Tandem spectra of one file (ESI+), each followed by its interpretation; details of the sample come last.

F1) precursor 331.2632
**main peaks (> 20 %)** 95.085 [C7H11+]; 97.100 [C7H13+]; 145.101 [C11H13+]; 331.263 [C22H35O2+ (precursor)]
**other peaks (≤ 20 %)** 69.070 [C5H9+]; 81.069 [C6H9+]; 93.070 [C7H9+]; 105.068 [C8H9+]; 107.086; 109.100 [C8H13+]
Interpretation: The ion is C22H35O2+. It comes off at 7.2 min.

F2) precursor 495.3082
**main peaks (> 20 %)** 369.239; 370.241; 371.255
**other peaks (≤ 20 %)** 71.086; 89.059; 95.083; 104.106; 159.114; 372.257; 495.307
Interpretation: Unassigned. It comes off at 7.0 min.

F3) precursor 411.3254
**main peaks (> 20 %)** 69.070 [C5H9+]; 119.085 [C9H11+]; 175.110 [C12H15O+]; 191.107 [C12H15O2+]; 393.315 [C28H41O+]; 411.324 [C28H43O2+ (precursor)]
**other peaks (≤ 20 %)** 173.094 [C12H13O+]; 192.108; 200.200; 394.315
Interpretation: Likely formula C28H42O2 ([M+H]+, ion C28H43O2+). Likely class: Steroids and steroid derivatives. It comes off at 7.2 min.
Structure candidates, most likely first: C=C(CCC(C)C1CCC2C3=C(CCC21C)C1(C)CCC(O)CC1=CC3=O)C(C)C as [M+H]+ (in silico) (0.12); Ergosterol peroxide, CC(C)C(C)C=CC(C)C1CCC2C1(C)CCC1C23C=CC2(CC(O)CCC12C)OO3 as [M+H-H2O]+ (0.03); none of these (0.85)

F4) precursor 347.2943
**main peaks (> 20 %)** 57.069 [C4H9+]; 83.085 [C6H11+]; 95.086 [C7H11+]; 99.043 [C5H7O2+]; 107.083; 109.101 [C8H13+]; 141.090 [C8H13O2+]; 149.132 [C11H17+]; 203.178 [C15H23+]; 219.208
Interpretation: Ion formula probably C23H39O2+. It comes off at 7.1 min.

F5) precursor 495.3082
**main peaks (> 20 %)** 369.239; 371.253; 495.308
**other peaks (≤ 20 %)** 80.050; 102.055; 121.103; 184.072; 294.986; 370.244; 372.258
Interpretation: Not annotated. It comes off at 7.0 min.

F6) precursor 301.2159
**main peaks (> 20 %)** 55.055 [C4H7+]; 69.070 [C5H9+]; 91.054 [C7H7+]; 93.068 [C7H9+]
**other peaks (≤ 20 %)** 57.070 [C4H9+]; 79.053; 95.085 [C7H11+]; 105.069 [C8H9+]; 107.084 [C8H11+]; 145.101 [C11H13+]
Interpretation: The ion is C20H29O2+. It comes off at 7.0 min.

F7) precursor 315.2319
**main peaks (> 20 %)** 147.043 [C9H7O2+]; 315.232 [C21H31O2+ (precursor)]
**other peaks (≤ 20 %)** 55.054 [C4H7+]; 69.070 [C5H9+]; 81.069 [C6H9+]; 83.085 [C6H11+]; 95.085 [C7H11+]; 107.085 [C8H11+]; 109.101 [C8H13+]; 189.090 [C12H13O2+]
Interpretation: The ion is C21H31O2+. It comes off at 6.9 min.

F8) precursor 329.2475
**main peaks (> 20 %)** 55.054 [C4H7+]; 57.070 [C4H9+]; 67.054 [C5H7+]; 77.039; 79.054 [C6H7+]; 81.069 [C6H9+]; 91.054 [C7H7+]; 105.069 [C8H9+]; 131.083
**other peaks (≤ 20 %)** 128.061 [C10H8+•]
Interpretation: The ion is C22H33O2+. It comes off at 7.0 min.

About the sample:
Source: Tunicata
MS platform: 6545 Q-TOF LC/MS
Preparation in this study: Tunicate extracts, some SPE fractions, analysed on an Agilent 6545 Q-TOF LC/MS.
Method: Agilent 6545 Q-TOF LC/MS
Material: tunicate
Study: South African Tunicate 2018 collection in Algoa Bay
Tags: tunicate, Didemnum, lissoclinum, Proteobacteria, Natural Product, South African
